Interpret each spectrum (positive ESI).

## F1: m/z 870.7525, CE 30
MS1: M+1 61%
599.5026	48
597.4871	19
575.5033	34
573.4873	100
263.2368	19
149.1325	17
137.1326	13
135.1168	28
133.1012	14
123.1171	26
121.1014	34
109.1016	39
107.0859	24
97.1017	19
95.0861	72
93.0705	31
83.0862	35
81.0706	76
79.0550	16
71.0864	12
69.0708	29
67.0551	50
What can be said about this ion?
Lipid: TG 52:5 (C55H96O6, [M+NH4]+). Elutes at 211 s.
Annotated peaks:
- 67.0551: C5H7+
- 69.0708: C5H9+
- 71.0864: C5H11+
- 79.0550: C6H7+
- 81.0706: C6H9+
- 83.0862: C6H11+
- 93.0705: C7H9+
- 95.0861: C7H11+
- 97.1017: C7H13+
- 107.0859: C8H11+
- 109.1016: C8H13+
- 121.1014: C9H13+
- 123.1171: C9H15+
- 133.1012: C10H13+
- 135.1168: C10H15+
- 137.1326: C10H17+
- 149.1325: C11H17+
- 575.5033: C37H67O4+

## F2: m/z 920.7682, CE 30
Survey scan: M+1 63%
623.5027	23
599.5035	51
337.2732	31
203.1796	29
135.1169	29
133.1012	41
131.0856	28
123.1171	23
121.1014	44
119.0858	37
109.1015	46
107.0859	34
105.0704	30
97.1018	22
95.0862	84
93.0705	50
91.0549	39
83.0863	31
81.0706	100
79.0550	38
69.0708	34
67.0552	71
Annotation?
triacylglycerol; TG 56:8; C59H98O6; [M+NH4]+. Elutes at 211 s.
Annotated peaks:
- 67.0552: C5H7+
- 69.0708: C5H9+
- 79.0550: C6H7+
- 81.0706: C6H9+
- 83.0863: C6H11+
- 91.0549: C7H7+
- 93.0705: C7H9+
- 95.0862: C7H11+
- 97.1018: C7H13+
- 105.0704: C8H9+
- 107.0859: C8H11+
- 109.1015: C8H13+
- 119.0858: C9H11+
- 121.1014: C9H13+
- 123.1171: C9H15+
- 131.0856: C10H11+
- 133.1012: C10H13+
- 135.1169: C10H15+
- 203.1796: C15H23+
- 599.5035: C39H67O4+

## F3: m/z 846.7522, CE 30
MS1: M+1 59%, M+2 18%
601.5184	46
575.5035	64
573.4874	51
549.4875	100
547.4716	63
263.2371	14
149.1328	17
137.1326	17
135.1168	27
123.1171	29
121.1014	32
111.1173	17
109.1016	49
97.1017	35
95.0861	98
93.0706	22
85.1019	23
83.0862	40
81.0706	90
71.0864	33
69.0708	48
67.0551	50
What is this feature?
triacylglycerol; TG 50:3; C53H96O6; [M+NH4]+. Sum composition; the individual chains are not resolved. Elutes at 213 s.
Annotated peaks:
- 67.0551: C5H7+
- 69.0708: C5H9+
- 71.0864: C5H11+
- 81.0706: C6H9+
- 83.0862: C6H11+
- 85.1019: C6H13+
- 93.0706: C7H9+
- 95.0861: C7H11+
- 97.1017: C7H13+
- 109.1016: C8H13+
- 111.1173: C8H15+
- 121.1014: C9H13+
- 123.1171: C9H15+
- 135.1168: C10H15+
- 137.1326: C10H17+
- 149.1328: C11H17+
- 263.2371: C18H31O+
- 575.5035: C37H67O4+

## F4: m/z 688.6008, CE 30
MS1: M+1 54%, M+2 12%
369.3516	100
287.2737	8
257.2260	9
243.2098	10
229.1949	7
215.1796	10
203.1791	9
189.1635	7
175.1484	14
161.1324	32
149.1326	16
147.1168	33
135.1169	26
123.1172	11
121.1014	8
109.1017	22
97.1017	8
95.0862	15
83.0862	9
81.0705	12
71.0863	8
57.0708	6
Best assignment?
CE 20:5, C47H74O2, [M+NH4]+; cholesteryl ester by its class-specific fragments. The chain is known only by its carbons and double bonds. Elutes at 213 s.
Annotated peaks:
- 57.0708: C4H9+
- 71.0863: C5H11+
- 81.0705: C6H9+
- 83.0862: C6H11+
- 95.0862: C7H11+
- 97.1017: C7H13+
- 109.1017: C8H13+
- 121.1014: C9H13+
- 123.1172: C9H15+
- 135.1169: C10H15+
- 147.1168: C11H15+
- 149.1326: C11H17+
- 161.1324: C12H17+
- 175.1484: C13H19+
- 215.1796: C16H23+
- 287.2737: C21H35+
- 369.3516: C27H45+

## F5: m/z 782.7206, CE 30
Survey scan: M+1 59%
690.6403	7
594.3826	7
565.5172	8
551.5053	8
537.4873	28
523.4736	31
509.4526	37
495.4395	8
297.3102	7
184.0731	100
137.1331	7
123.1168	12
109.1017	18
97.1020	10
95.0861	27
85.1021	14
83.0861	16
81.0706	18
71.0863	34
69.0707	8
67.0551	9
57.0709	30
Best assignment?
[M+NH4]+ of TG 45:0, C48H92O6 (rule-based lipid annotation). Elutes at 213 s.
Annotated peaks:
- 57.0709: C4H9+
- 67.0551: C5H7+
- 69.0707: C5H9+
- 71.0863: C5H11+
- 81.0706: C6H9+
- 83.0861: C6H11+
- 85.1021: C6H13+
- 95.0861: C7H11+
- 97.1020: C7H13+
- 109.1017: C8H13+
- 123.1168: C9H15+
- 137.1331: C10H17+
- 523.4736: C33H63O4+
- 551.5053: C35H67O4+

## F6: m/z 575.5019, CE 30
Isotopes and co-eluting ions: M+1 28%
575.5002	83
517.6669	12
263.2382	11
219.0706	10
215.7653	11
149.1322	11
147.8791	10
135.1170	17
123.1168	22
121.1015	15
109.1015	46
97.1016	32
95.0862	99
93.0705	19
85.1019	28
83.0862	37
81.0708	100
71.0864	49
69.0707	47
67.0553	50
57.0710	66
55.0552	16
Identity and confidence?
The ion is best explained as C37H67O4+. Possibly an in-source product of F1. Elutes at 213 s.
Annotated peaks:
- 55.0552: C4H7+
- 57.0710: C4H9+
- 67.0553: C5H7+
- 69.0707: C5H9+
- 71.0864: C5H11+
- 81.0708: C6H9+
- 83.0862: C6H11+
- 85.1019: C6H13+
- 93.0705: C7H9+
- 95.0862: C7H11+
- 97.1016: C7H13+
- 109.1015: C8H13+
- 121.1015: C9H13+
- 123.1168: C9H15+
- 135.1170: C10H15+
- 149.1322: C11H17+
- 263.2382: C18H31O+
- 575.5002: C37H67O4+ (precursor)

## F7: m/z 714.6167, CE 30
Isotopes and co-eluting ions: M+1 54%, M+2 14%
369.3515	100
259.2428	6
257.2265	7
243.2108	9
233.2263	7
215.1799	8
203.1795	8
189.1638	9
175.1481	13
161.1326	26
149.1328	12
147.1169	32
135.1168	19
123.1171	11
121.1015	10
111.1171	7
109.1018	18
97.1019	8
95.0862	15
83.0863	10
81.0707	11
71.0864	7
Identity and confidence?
Lipid: CE 22:6 (C49H76O2, [M+NH4]+). The chain is known only by its carbons and double bonds. Elutes at 214 s.
Annotated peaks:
- 71.0864: C5H11+
- 81.0707: C6H9+
- 83.0863: C6H11+
- 95.0862: C7H11+
- 97.1019: C7H13+
- 109.1018: C8H13+
- 111.1171: C8H15+
- 121.1015: C9H13+
- 123.1171: C9H15+
- 135.1168: C10H15+
- 147.1169: C11H15+
- 149.1328: C11H17+
- 161.1326: C12H17+
- 175.1481: C13H19+
- 189.1638: C14H21+
- 203.1795: C15H23+
- 215.1799: C16H23+
- 243.2108: C18H27+
- 257.2265: C19H29+
- 259.2428: C19H31+
- 369.3515: C27H45+

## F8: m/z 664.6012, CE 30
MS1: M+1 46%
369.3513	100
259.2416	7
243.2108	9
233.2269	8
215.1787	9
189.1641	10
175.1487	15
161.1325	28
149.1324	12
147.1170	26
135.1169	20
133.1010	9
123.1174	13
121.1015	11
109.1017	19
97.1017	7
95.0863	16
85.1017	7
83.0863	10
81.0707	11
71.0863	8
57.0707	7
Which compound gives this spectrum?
CE 18:3, C45H74O2, [M+NH4]+; cholesteryl ester by its class-specific fragments. Double-bond position and branching are not determined. Elutes at 214 s.
Annotated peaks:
- 57.0707: C4H9+
- 71.0863: C5H11+
- 81.0707: C6H9+
- 83.0863: C6H11+
- 85.1017: C6H13+
- 95.0863: C7H11+
- 97.1017: C7H13+
- 109.1017: C8H13+
- 121.1015: C9H13+
- 123.1174: C9H15+
- 133.1010: C10H13+
- 135.1169: C10H15+
- 147.1170: C11H15+
- 149.1324: C11H17+
- 161.1325: C12H17+
- 175.1487: C13H19+
- 189.1641: C14H21+
- 233.2269: C17H29+
- 243.2108: C18H27+

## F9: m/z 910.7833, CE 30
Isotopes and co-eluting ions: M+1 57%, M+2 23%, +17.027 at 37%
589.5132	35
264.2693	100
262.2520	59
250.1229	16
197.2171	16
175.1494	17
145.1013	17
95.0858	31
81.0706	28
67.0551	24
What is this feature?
Ion formula C56H105NNaO6+; adduct and structure open. Another ion of the same compound would help confirm this. Estimated probability 0.97. Elutes at 215 s.
Annotated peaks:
- 67.0551: C5H7+
- 81.0706: C6H9+
- 95.0858: C7H11+
- 145.1013: C11H13+
- 175.1494: C13H19+
- 250.1229: C17H16NO+
- 262.2520: C16H33NNa+
- 264.2693: C18H34N+

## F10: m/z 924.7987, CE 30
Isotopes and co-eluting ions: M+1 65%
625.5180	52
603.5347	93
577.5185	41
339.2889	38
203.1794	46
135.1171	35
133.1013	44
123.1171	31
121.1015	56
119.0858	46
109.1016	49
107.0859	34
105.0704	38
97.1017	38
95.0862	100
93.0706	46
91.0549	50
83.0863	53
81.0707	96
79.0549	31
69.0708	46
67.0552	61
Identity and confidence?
Lipid: TG 56:6 (C59H102O6, [M+NH4]+). Sum composition; the individual chains are not resolved. Elutes at 216 s.
Annotated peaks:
- 67.0552: C5H7+
- 69.0708: C5H9+
- 79.0549: C6H7+
- 81.0707: C6H9+
- 83.0863: C6H11+
- 91.0549: C7H7+
- 93.0706: C7H9+
- 95.0862: C7H11+
- 97.1017: C7H13+
- 105.0704: C8H9+
- 107.0859: C8H11+
- 109.1016: C8H13+
- 119.0858: C9H11+
- 121.1015: C9H13+
- 123.1171: C9H15+
- 133.1013: C10H13+
- 135.1171: C10H15+
- 203.1794: C15H23+
- 603.5347: C39H71O4+

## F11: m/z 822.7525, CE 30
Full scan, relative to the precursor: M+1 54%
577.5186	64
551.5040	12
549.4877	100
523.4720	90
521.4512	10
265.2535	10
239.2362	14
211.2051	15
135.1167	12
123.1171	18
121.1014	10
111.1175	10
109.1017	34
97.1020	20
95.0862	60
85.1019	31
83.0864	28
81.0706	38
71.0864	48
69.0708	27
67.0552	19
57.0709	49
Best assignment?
Level 3: TG 48:1 | C51H96O6 | [M+NH4]+. Sum composition; the individual chains are not resolved. Elutes at 216 s.
Annotated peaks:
- 57.0709: C4H9+
- 67.0552: C5H7+
- 69.0708: C5H9+
- 71.0864: C5H11+
- 81.0706: C6H9+
- 83.0864: C6H11+
- 85.1019: C6H13+
- 95.0862: C7H11+
- 97.1020: C7H13+
- 109.1017: C8H13+
- 111.1175: C8H15+
- 121.1014: C9H13+
- 123.1171: C9H15+
- 135.1167: C10H15+
- 265.2535: C18H33O+
- 523.4720: C33H63O4+
- 549.4877: C35H65O4+
- 551.5040: C35H67O4+

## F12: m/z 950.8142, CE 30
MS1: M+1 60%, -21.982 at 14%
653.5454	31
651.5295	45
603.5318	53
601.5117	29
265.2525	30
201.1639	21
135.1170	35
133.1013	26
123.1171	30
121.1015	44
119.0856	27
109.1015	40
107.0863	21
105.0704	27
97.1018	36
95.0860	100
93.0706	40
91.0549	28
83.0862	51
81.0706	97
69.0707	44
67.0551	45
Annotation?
Ion formula C61H108NO6+; adduct and structure open. Class: Glycerolipids. Estimated probability 1.00. Elutes at 216 s.
Annotated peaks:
- 67.0551: C5H7+
- 69.0707: C5H9+
- 81.0706: C6H9+
- 83.0862: C6H11+
- 91.0549: C7H7+
- 93.0706: C7H9+
- 95.0860: C7H11+
- 97.1018: C7H13+
- 105.0704: C8H9+
- 107.0863: C8H11+
- 109.1015: C8H13+
- 119.0856: C9H11+
- 121.1015: C9H13+
- 123.1171: C9H15+
- 133.1013: C10H13+
- 135.1170: C10H15+
- 201.1639: C15H21+
- 265.2525: C18H33O+
- 601.5117: C38H67NO4+•

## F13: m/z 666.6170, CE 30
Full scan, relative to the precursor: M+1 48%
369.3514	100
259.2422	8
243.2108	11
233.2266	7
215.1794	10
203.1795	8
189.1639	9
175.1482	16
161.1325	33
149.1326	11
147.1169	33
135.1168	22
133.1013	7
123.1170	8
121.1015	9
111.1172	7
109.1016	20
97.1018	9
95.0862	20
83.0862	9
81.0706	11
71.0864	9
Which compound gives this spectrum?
Lipid: CE 18:2 (C45H76O2, [M+NH4]+). Elutes at 217 s.
Annotated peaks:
- 71.0864: C5H11+
- 81.0706: C6H9+
- 83.0862: C6H11+
- 95.0862: C7H11+
- 97.1018: C7H13+
- 109.1016: C8H13+
- 111.1172: C8H15+
- 121.1015: C9H13+
- 123.1170: C9H15+
- 133.1013: C10H13+
- 135.1168: C10H15+
- 147.1169: C11H15+
- 149.1326: C11H17+
- 161.1325: C12H17+
- 175.1482: C13H19+
- 189.1639: C14H21+
- 203.1795: C15H23+
- 215.1794: C16H23+
- 233.2266: C17H29+
- 243.2108: C18H27+
- 259.2422: C19H31+

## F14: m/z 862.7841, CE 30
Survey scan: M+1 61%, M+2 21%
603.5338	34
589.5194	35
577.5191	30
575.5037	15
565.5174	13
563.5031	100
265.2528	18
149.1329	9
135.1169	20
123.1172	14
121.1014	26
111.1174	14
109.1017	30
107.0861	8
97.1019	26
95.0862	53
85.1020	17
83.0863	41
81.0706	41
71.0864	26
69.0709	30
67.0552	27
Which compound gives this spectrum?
Lipid: TG 51:2 (C54H100O6, [M+NH4]+). Elutes at 217 s.
Annotated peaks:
- 67.0552: C5H7+
- 69.0709: C5H9+
- 71.0864: C5H11+
- 81.0706: C6H9+
- 83.0863: C6H11+
- 85.1020: C6H13+
- 95.0862: C7H11+
- 97.1019: C7H13+
- 107.0861: C8H11+
- 109.1017: C8H13+
- 111.1174: C8H15+
- 121.1014: C9H13+
- 123.1172: C9H15+
- 135.1169: C10H15+
- 149.1329: C11H17+
- 265.2528: C18H33O+
- 575.5037: C37H67O4+
- 577.5191: C37H69O4+
- 589.5194: C38H69O4+

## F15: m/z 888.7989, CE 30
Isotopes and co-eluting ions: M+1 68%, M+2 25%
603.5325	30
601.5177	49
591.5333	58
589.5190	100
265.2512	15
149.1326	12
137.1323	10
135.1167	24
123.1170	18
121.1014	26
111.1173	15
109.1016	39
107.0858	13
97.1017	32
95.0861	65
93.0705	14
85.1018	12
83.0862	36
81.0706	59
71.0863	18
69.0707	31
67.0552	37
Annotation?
triacylglycerol; TG 53:3; C56H102O6; [M+NH4]+. Elutes at 217 s.
Annotated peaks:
- 67.0552: C5H7+
- 69.0707: C5H9+
- 71.0863: C5H11+
- 81.0706: C6H9+
- 83.0862: C6H11+
- 85.1018: C6H13+
- 93.0705: C7H9+
- 95.0861: C7H11+
- 97.1017: C7H13+
- 107.0858: C8H11+
- 109.1016: C8H13+
- 111.1173: C8H15+
- 121.1014: C9H13+
- 123.1170: C9H15+
- 135.1167: C10H15+
- 137.1323: C10H17+
- 149.1326: C11H17+
- 589.5190: C38H69O4+

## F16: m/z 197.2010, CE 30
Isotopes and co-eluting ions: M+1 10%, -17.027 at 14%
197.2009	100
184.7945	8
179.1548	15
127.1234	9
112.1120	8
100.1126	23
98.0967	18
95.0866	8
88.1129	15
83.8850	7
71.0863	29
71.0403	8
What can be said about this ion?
Tentative composition C12H25N2+. Estimated probability 0.82. Elutes at 222 s.
Annotated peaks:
- 71.0863: C5H11+
- 88.1129: C5H14N+
- 95.0866: C7H11+
- 98.0967: C6H12N+
- 100.1126: C6H14N+
- 112.1120: C7H14N+
- 127.1234: C7H15N2+
- 197.2009: C12H25N2+ (precursor)

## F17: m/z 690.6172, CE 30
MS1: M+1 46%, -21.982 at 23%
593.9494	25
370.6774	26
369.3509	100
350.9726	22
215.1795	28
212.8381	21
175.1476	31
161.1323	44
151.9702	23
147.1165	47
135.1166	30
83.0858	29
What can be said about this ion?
Lipid: CE 20:4 (C47H76O2, [M+NH4]+). Double-bond position and branching are not determined. Elutes at 223 s.
Annotated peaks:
- 83.0858: C6H11+
- 135.1166: C10H15+
- 161.1323: C12H17+
- 215.1795: C16H23+

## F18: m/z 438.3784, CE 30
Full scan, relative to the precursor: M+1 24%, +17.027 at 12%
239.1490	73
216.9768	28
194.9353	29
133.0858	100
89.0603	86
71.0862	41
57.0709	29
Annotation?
C23H52NO6+; most likely C23H48O6 as [M+NH4]+. No structure assigned. Class: Organooxygen compounds. Estimated probability 0.94. Elutes at 224 s.
Possible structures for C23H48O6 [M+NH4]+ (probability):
- 2-[2-[2-[2-(2-tridecoxyethoxy)ethoxy]ethoxy]ethoxy]ethanol, CCCCCCCCCCCCCOCCOCCOCCOCCOCCO (30%)
- not listed (70%)
Annotated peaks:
- 57.0709: C4H9+
- 71.0862: C5H11+
- 239.1490: C10H23O6+

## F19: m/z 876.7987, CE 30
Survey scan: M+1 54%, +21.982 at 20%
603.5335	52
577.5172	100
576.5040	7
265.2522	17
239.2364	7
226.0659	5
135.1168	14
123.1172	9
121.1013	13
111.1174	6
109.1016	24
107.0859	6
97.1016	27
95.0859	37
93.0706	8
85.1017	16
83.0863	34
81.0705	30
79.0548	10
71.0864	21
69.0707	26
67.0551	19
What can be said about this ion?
Lipid: TG 52:2 (C55H102O6, [M+NH4]+). Elutes at 224 s.
Annotated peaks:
- 67.0551: C5H7+
- 69.0707: C5H9+
- 71.0864: C5H11+
- 79.0548: C6H7+
- 81.0705: C6H9+
- 83.0863: C6H11+
- 85.1017: C6H13+
- 93.0706: C7H9+
- 95.0859: C7H11+
- 97.1016: C7H13+
- 107.0859: C8H11+
- 109.1016: C8H13+
- 111.1174: C8H15+
- 121.1013: C9H13+
- 123.1172: C9H15+
- 135.1168: C10H15+
- 576.5040: C36H66NO4+

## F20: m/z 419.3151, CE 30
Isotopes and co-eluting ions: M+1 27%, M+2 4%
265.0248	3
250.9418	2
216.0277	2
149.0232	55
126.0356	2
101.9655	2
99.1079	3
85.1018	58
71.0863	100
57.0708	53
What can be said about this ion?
Formula only (level 4): C26H42O4, [M+H]+. Elutes at 225 s.
Annotated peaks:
- 57.0708: C4H9+
- 71.0863: C5H11+
- 85.1018: C6H13+
- 149.0232: C8H5O3+

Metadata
Species: Homo sapiens
Mass spectrometer: Thermo Q Exactive Orbitrap
Method: reversed-phase C18, positive mode
Clinical group: healthy control
Material: whole blood
Extract: methanol
Sample metadata: disease state: Healthy control; sample source: Whole blood
Data set: Untargeted lipidomics characterization of blood samples from patients with maple syrup urine disease (MSUD) in comparison to healthy controls
